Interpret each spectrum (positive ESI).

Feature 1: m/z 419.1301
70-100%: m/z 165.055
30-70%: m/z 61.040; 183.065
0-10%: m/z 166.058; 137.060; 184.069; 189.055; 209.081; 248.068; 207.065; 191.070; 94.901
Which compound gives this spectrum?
C16H23N2O11+ fits the precursor and fragments; [M+H]+ of C16H22N2O11. Structure not assigned. It comes off at 248 s. Collision energy 35.
Peaks:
165.055 C9H9O3+
183.065 C9H11O4+

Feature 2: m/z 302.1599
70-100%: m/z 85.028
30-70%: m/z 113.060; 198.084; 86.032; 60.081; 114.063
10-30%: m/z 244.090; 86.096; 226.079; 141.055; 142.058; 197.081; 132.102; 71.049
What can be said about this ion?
CAR 7:2;O2, C14H23NO6, [M+H]+; acylcarnitine by its class-specific fragments. It comes off at 248 s. Collision energy 35.
Peaks:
60.081 C3H10N+
71.049 C4H7O+
85.028 C4H5O2+
86.096 C5H12N+
113.060 C6H9O2+
132.102 C6H14NO2+
141.055 C7H9O3+
197.081 C10H13O4+

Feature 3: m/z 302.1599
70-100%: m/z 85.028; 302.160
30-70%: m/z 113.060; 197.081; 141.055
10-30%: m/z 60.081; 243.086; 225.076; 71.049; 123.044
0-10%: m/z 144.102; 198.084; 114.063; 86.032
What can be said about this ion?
Level 3: CAR 7:2;O2 | C14H23NO6 | [M+H]+. It comes off at 248 s. Collision energy 35.
Peaks:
60.081 C3H10N+
71.049 C4H7O+
85.028 C4H5O2+
113.060 C6H9O2+
123.044 C7H7O2+
141.055 C7H9O3+
144.102 C7H14NO2+
197.081 C10H13O4+
225.076 C11H13O5+ loss of C3H11NO
243.086 C11H15O6+ loss of C3H9N
302.160 precursor

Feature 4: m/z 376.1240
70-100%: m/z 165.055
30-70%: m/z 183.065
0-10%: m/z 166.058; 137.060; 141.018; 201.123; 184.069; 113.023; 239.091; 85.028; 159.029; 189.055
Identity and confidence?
C15H22NO10+; most likely C15H18O10 as [M+NH4]+. No structure assigned. (p = 1.00). It comes off at 249 s. Collision energy 35.
Possible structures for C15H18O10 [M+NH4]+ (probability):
O=C(O)CCc1cc(O)cc(OC2OC(C(=O)O)C(O)C(O)C2O)c1: 0.08
O=C(CCc1cc(O)cc(O)c1)OC1OC(C(=O)O)C(O)C(O)C1O (in silico): 0.03
none of these: 0.89
Peaks:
165.055 C9H9O3+
183.065 C9H11O4+

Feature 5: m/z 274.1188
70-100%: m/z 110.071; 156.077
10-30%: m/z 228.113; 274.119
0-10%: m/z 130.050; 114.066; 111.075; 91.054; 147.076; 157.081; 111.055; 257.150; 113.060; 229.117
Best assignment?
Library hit: O=C(Cc1ccccc1)NC(Cc1cnc[nH]1)C(=O)O; C14H15N3O3; [M+H]+. It comes off at 249 s. Collision energy 35.
Peaks:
91.054 C7H7+ benzyl/tropylium
110.071 C5H8N3+ histidine immonium
156.077 C6H10N3O2+ (piece *NC(Cc1cnc[nH]1)C(=O)O)
228.113 C13H14N3O+ loss of CH2O2
274.119 precursor

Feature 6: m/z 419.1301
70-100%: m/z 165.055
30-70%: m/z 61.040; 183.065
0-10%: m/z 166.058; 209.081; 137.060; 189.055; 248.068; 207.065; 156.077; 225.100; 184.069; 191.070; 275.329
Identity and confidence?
Formula only (level 4): C16H22N2O11, [M+H]+. It comes off at 249 s. Collision energy 35.
Peaks:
165.055 C9H9O3+
183.065 C9H11O4+
209.081 C11H13O4+

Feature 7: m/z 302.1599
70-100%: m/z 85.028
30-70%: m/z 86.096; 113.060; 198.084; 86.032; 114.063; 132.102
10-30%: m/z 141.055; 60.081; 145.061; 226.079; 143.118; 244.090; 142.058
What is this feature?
[M+H]+ of CAR 7:2;O2, C14H23NO6 (rule-based lipid annotation). Only the carbons, unsaturation and extra oxygens of the chain are known. It comes off at 249 s. Collision energy 35.
Peaks:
60.081 C3H10N+
85.028 C4H5O2+
86.096 C5H12N+
113.060 C6H9O2+
132.102 C6H14NO2+
141.055 C7H9O3+

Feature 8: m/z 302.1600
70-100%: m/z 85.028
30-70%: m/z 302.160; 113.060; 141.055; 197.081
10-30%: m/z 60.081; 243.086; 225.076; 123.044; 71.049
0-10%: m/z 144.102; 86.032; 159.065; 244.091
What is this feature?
CAR 7:2;O2, C14H23NO6, [M+H]+; acylcarnitine by its class-specific fragments. It comes off at 249 s. Collision energy 35.
Peaks:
60.081 C3H10N+
71.049 C4H7O+
85.028 C4H5O2+
113.060 C6H9O2+
123.044 C7H7O2+
141.055 C7H9O3+
144.102 C7H14NO2+
159.065 C7H11O4+
197.081 C10H13O4+
225.076 C11H13O5+ loss of C3H11NO
243.086 C11H15O6+ loss of C3H9N
302.160 precursor

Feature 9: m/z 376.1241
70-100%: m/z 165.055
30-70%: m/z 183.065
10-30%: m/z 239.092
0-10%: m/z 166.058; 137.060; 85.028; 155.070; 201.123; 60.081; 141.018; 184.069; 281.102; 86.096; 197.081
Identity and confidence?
C15H22NO10+; most likely C15H18O10 as [M+NH4]+. No structure assigned. Likely class: Organooxygen compounds. (p = 0.97). It comes off at 250 s. Collision energy 35.
Possible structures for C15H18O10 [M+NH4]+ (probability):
O=C(O)CCc1cc(O)cc(OC2OC(C(=O)O)C(O)C(O)C2O)c1: 0.08
O=C(CCc1cc(O)cc(O)c1)OC1OC(C(=O)O)C(O)C(O)C1O (in silico): 0.03
none of these: 0.89
Peaks:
85.028 C4H5O2+
137.060 C8H9O2+
155.070 C8H11O3+
165.055 C9H9O3+
183.065 C9H11O4+
239.092 C12H15O5+

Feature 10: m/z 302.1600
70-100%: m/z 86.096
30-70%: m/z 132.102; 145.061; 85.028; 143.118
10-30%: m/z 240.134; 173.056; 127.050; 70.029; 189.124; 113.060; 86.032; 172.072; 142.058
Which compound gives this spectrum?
acylcarnitine; CAR 7:2;O2; C14H23NO6; [M+H]+. It comes off at 250 s. Collision energy 35.
Peaks:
70.029 C3H4NO+
85.028 C4H5O2+
86.096 C5H12N+
113.060 C6H9O2+
132.102 C6H14NO2+

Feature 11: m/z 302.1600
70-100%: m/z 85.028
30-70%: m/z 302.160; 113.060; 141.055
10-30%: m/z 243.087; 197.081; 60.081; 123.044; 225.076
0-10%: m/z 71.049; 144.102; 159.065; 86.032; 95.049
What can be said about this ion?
CAR 7:2;O2, C14H23NO6, [M+H]+; acylcarnitine by its class-specific fragments. Only the carbons, unsaturation and extra oxygens of the chain are known. It comes off at 251 s. Collision energy 35.
Peaks:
60.081 C3H10N+
71.049 C4H7O+
85.028 C4H5O2+
113.060 C6H9O2+
123.044 C7H7O2+
141.055 C7H9O3+
144.102 C7H14NO2+
159.065 C7H11O4+
197.081 C10H13O4+
225.076 C11H13O5+ loss of C3H11NO
243.087 C11H15O6+ loss of C3H9N
302.160 precursor

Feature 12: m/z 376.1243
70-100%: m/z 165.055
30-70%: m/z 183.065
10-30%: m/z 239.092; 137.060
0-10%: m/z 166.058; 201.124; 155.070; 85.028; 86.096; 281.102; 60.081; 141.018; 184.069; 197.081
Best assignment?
Composition C15H22NO10+; not identified further. Likely class: Organooxygen compounds. (p = 1.00). It comes off at 251 s. Collision energy 35.
Peaks:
85.028 C4H5O2+
137.060 C8H9O2+
155.070 C8H11O3+
165.055 C9H9O3+
183.065 C9H11O4+
239.092 C12H15O5+
281.102 C14H17O6+ loss of CH5NO4

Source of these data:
MS platform: Thermo Orbitrap Exploris 480
Study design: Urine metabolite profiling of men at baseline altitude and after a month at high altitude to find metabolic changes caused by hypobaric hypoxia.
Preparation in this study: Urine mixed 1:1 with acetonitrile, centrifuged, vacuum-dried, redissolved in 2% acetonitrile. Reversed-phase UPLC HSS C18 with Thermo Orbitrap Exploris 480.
Run type: pooled QC
Run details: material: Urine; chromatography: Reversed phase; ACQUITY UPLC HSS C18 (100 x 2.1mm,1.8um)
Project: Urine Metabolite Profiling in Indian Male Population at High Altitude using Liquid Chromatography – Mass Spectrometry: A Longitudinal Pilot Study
